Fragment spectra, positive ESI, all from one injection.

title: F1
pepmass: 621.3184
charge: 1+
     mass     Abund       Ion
   98.096        10
  147.119        18 C11H15+
  159.082        18 C11H11O+
  171.078        27
  193.042        21
  213.165        24 C16H21+
  215.145        67 C15H19O+
  223.054       109 C11H12O3P+
  241.196        19
  243.179        30
  245.001        13 C5H11O7P2+
  249.117         9
  271.209       170 C19H27O+
  279.118       135 C15H20O3P+
  295.114        19
  335.181       124 C19H28O3P+
  354.297        10
  373.245         9
  377.096        35 C15H23O7P2+
  397.061        17
  433.159       228 C19H31O7P2+
  453.127       108 C21H27O7P2+
  481.926        10
  509.191       211 C25H35O7P2+
  565.253        38 C29H43O7P2+ loss of C4H8
  582.190        11
  619.072         9
  621.317      1000 C33H51O7P2+ precursor
-> C33H51O7P2+; most likely C33H50O7P2 as [M+H]+. No structure assigned. Class: Benzene and substituted derivatives. (p = 0.95). Elutes at 35 s.
Structure candidates for C33H50O7P2 [M+H]+, most likely first: CC(C)(C)c1ccc(OP2OCC3(CO2)COP(=O)(Oc2ccc(C(C)(C)C)cc2C(C)(C)C)OC3)c(C(C)(C)C)c1 0.30; CC(C)(C)c1ccc(OP2(=O)OCC3(CO2)COP(=O)(c2ccc(C(C)(C)C)cc2C(C)(C)C)OC3)c(C(C)(C)C)c1 (in silico) 0.04; something else 0.66

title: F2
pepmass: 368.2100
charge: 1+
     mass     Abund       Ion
  103.076         6
  142.052        20 C6H8NO3+
  169.088        10
  198.115       313 C10H16NO3+
  234.114         6
  236.167         8
  290.179        63 C17H24NO3+ loss of C2H6O3
  308.186         8
  318.174        18 C18H24NO4+ loss of CH6O2
  332.222         6
  336.187         9
  350.200       158 C19H28NO5+ loss of H2O
  368.211      1000 C19H30NO6+ precursor
-> C19H30NO6+; most likely C19H29NO6 as [M+H]+. No structure assigned. (p = 0.97). Elutes at 51 s.

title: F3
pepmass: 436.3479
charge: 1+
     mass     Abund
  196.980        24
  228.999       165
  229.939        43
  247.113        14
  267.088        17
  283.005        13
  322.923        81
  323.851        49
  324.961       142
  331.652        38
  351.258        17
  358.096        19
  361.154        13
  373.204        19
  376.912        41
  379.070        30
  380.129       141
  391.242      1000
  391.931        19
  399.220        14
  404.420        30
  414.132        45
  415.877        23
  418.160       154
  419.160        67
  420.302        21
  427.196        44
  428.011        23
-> Unknown. Elutes at 83 s.

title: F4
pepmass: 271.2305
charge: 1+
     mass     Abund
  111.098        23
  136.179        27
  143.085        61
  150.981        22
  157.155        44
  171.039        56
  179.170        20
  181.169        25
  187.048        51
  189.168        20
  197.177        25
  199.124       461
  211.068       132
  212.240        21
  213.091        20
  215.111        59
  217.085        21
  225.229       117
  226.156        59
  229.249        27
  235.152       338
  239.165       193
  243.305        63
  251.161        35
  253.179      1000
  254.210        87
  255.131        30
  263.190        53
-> No confident match or formula. Elutes at 92 s.

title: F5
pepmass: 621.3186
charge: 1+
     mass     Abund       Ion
  147.119        35 C11H15+
  159.082        35 C11H11O+
  175.018        12 C6H8O4P+
  189.165        20
  193.043        20
  197.134        11
  213.167        31 C16H21+
  215.145        95 C15H19O+
  223.054        94 C11H12O3P+
  231.077        11
  241.197        15 C18H25+
  243.177        27 C17H23O+
  245.002        14
  271.208       194 C19H27O+
  279.117       156 C15H20O3P+
  281.134        13 C15H22O3P+
  295.112        12
  335.181       132 C19H28O3P+
  377.094        27 C15H23O7P2+
  397.060        21
  421.286        10
  433.159       223 C19H31O7P2+
  453.128       103 C21H27O7P2+
  509.190       294 C25H35O7P2+
  539.268         9
  565.253        39 C29H43O7P2+ loss of C4H8
  612.624        10
  621.317      1000 C33H51O7P2+ precursor
-> C33H51O7P2+; most likely C33H50O7P2 as [M+H]+. No structure assigned. Class: Benzene and substituted derivatives. (p = 0.96). Elutes at 100 s.
Structure candidates for C33H50O7P2 [M+H]+, most likely first: CC(C)(C)c1ccc(OP2OCC3(CO2)COP(=O)(Oc2ccc(C(C)(C)C)cc2C(C)(C)C)OC3)c(C(C)(C)C)c1 0.30; CC(C)(C)c1ccc(OP2(=O)OCC3(CO2)COP(=O)(c2ccc(C(C)(C)C)cc2C(C)(C)C)OC3)c(C(C)(C)C)c1 (in silico) 0.04; something else 0.66

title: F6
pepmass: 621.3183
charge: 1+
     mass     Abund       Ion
  109.940         8
  133.088        15
  147.118        34 C11H15+
  159.082        30 C11H11O+
  189.166        22 C14H21+
  193.045        18
  193.839         9
  213.166        27 C16H21+
  215.145        90 C15H19O+
  223.054        97 C11H12O3P+
  239.047         9
  241.198        19 C18H25+
  243.175        13
  271.208       180 C19H27O+
  276.103         8
  279.117       151 C15H20O3P+
  321.034        17
  323.174         8
  335.181       115 C19H28O3P+
  377.095        23 C15H23O7P2+
  433.159       231 C19H31O7P2+
  453.127        89 C21H27O7P2+
  506.323         8
  509.190       239 C25H35O7P2+
  565.256        42 C29H43O7P2+ loss of C4H8
  568.794         8
  621.316      1000 C33H51O7P2+ precursor
-> C33H51O7P2+; most likely C33H50O7P2 as [M+H]+. No structure assigned. Class: Benzene and substituted derivatives. (p = 0.95). Elutes at 161 s.
Structure candidates for C33H50O7P2 [M+H]+, most likely first: CC(C)(C)c1ccc(OP2OCC3(CO2)COP(=O)(Oc2ccc(C(C)(C)C)cc2C(C)(C)C)OC3)c(C(C)(C)C)c1 0.30; CC(C)(C)c1ccc(OP2(=O)OCC3(CO2)COP(=O)(c2ccc(C(C)(C)C)cc2C(C)(C)C)OC3)c(C(C)(C)C)c1 (in silico) 0.04; something else 0.66

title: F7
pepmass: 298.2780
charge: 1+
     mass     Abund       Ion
   95.087       621  C7H11+
   97.102       838  C7H13+
  109.102       546  C8H13+
  111.118       563  C8H15+
  121.103       234  C9H13+
  123.118       405  C9H15+
  125.134       215  C9H17+
  133.103       308 C10H13+
  135.118       256 C10H15+
  137.134       259 C10H17+
  141.129       338 C9H17O+
  147.119       316 C11H15+
  149.134       241 C11H17+
  151.114       296 C10H15O+
  155.145       603 C10H19O+
  161.134       324 C12H17+
  163.150       202 C12H19+
  165.129       294
  175.150       245
  179.145       314
  193.161       184
  235.245       221 C17H31+ loss of CH5NO2
  245.229      1000 C18H29+ loss of 2 H2O + NH3
  253.256       750 C17H33O+ loss of CH3NO
  263.240       987 C18H31O+ loss of H2O + NH3
  280.266       220 C18H34NO+ loss of H2O
  281.251       789 C18H33O2+ loss of NH3
  298.278       804 C18H36NO2+ precursor
-> Ion formula C18H36NO2+; adduct and structure open. (p = 0.98). Elutes at 164 s.
Structure candidates for C18H35NO2 [M+H]+, most likely first: 10-oxooctadecanamide, CCCCCCCCC(=O)CCCCCCCCC(N)=O 0.25; 8-(3-octyloxiran-2-yl)octanamide, CCCCCCCCC1OC1CCCCCCCC(N)=O 0.08; something else 0.67

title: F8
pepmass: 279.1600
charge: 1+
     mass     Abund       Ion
   93.071       198   C7H9+
   95.087      1000  C7H11+
  107.086       221  C8H11+
  109.102       956  C8H13+
  121.103       501  C9H13+
  123.118       714  C9H15+
  127.114       188 C8H15O+
  135.118       278 C10H15+
  137.134       614 C10H17+
  147.120       224
  149.025       576 C8H5O3+
  151.150       306 C11H19+
  153.094       187
  163.150       156 C12H19+
  173.134       195 C13H17+
  177.128       224
  181.124       167 C11H17O2+ loss of C5H6O2
  195.139       300 C12H19O2+ loss of C4H4O2
  209.156       347 C13H21O2+ loss of C3H2O2
  223.171       238 C14H23O2+ loss of C2O2
  243.215       237
  244.218       200
  247.137       212
  261.096       159
  261.149       170
  261.224       819
  262.228       763
  270.169       149
-> Ion formula C16H23O4+; adduct and structure open. (p = 0.97). Elutes at 201 s.

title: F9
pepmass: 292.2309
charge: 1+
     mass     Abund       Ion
  247.209         7 C17H27O+ loss of CH3NO
  257.193        31 C18H25O+ loss of H2O + NH3
  274.220        13 C18H28NO+ loss of H2O
  275.204       184 C18H27O2+ loss of NH3
  292.231      1000 C18H30NO2+ precursor
-> Ion formula C18H30NO2+; adduct and structure open. (p = 1.00). Elutes at 207 s.

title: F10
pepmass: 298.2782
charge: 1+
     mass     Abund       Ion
   95.087       624  C7H11+
   97.102       723  C7H13+
  109.102       478  C8H13+
  111.118       490  C8H15+
  121.103       191  C9H13+
  123.118       416  C9H15+
  125.134       177  C9H17+
  133.103       306 C10H13+
  137.098       197 C9H13O+
  137.134       289 C10H17+
  141.129       375 C9H17O+
  147.119       299 C11H15+
  149.134       204 C11H17+
  151.113       284 C10H15O+
  155.145       688 C10H19O+
  161.134       315 C12H17+
  163.150       182 C12H19+
  165.129       298
  175.150       202
  179.145       276
  179.181       192 C13H23+
  235.245       216 C17H31+ loss of CH5NO2
  245.229       988 C18H29+ loss of 2 H2O + NH3
  253.256       669 C17H33O+ loss of CH3NO
  263.240      1000 C18H31O+ loss of H2O + NH3
  280.267       197 C18H34NO+ loss of H2O
  281.251       758 C18H33O2+ loss of NH3
  298.278       692 C18H36NO2+ precursor
-> Ion formula C18H36NO2+; adduct and structure open. (p = 0.98). Elutes at 222 s.
Structure candidates for C18H35NO2 [M+H]+, most likely first: 10-oxooctadecanamide, CCCCCCCCC(=O)CCCCCCCCC(N)=O 0.25; 8-(3-octyloxiran-2-yl)octanamide, CCCCCCCCC1OC1CCCCCCCC(N)=O 0.08; something else 0.67

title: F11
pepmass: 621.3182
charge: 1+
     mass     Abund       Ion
  127.074        27
  146.015        18
  159.083        22 C11H11O+
  193.045        28
  215.146        66 C15H19O+
  223.054        81 C11H12O3P+
  243.178        46 C17H23O+
  271.209       190 C19H27O+
  279.118       144 C15H20O3P+
  294.975        19
  335.181       116 C19H28O3P+
  368.112        28
  377.089        25
  433.159       193 C19H31O7P2+
  453.128       114 C21H27O7P2+
  479.408        23
  503.163        22
  509.190       256 C25H35O7P2+
  565.259        32
  580.738        23
  597.276        22
  621.317      1000 C33H51O7P2+ precursor
-> C33H51O7P2+; most likely C33H50O7P2 as [M+H]+. No structure assigned. Class: Benzene and substituted derivatives. (p = 0.94). Elutes at 226 s.
Structure candidates for C33H50O7P2 [M+H]+, most likely first: CC(C)(C)c1ccc(OP2OCC3(CO2)COP(=O)(Oc2ccc(C(C)(C)C)cc2C(C)(C)C)OC3)c(C(C)(C)C)c1 0.30; CC(C)(C)c1ccc(OP2(=O)OCC3(CO2)COP(=O)(c2ccc(C(C)(C)C)cc2C(C)(C)C)OC3)c(C(C)(C)C)c1 (in silico) 0.04; something else 0.66

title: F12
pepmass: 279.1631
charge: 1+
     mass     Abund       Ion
   93.071       157   C7H9+
   95.087      1000  C7H11+
  107.087       202  C8H11+
  109.102       746  C8H13+
  119.087       185  C9H11+
  121.102       344  C9H13+
  123.118       633  C9H15+
  135.118       355 C10H15+
  137.134       524 C10H17+
  141.129       183 C9H17O+
  147.119       280 C11H15+
  149.025       551 C8H5O3+
  149.097       181 C10H13O+
  149.134       195 C11H17+
  151.113       161 C10H15O+
  151.150       191 C11H19+
  163.150       153 C12H19+
  167.109       161 C10H15O2+
  173.134       307 C13H17+
  181.123       155
  195.141       147 C12H19O2+ loss of C4H4O2
  223.135       209 C13H19O3+ loss of C3H4O
  223.172       173 C14H23O2+ loss of C2O2
  244.214       161
  251.230       626
  261.188       259
  261.225       702
  262.228       543
-> C16H23O4+; most likely C16H22O4 as [M+H]+. No structure assigned. (p = 0.93). Elutes at 267 s.

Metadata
Organism or sample type: Mus musculus
Instrument: LTQ Orbitrap Velos
Preparation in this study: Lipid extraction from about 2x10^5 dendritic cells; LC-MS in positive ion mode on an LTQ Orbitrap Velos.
Sample metadata: material: dendritic cells; method: lipidomics, positive mode, LTQ Orbitrap Velos; time: 24 h; treatment: mock inoculum
Project: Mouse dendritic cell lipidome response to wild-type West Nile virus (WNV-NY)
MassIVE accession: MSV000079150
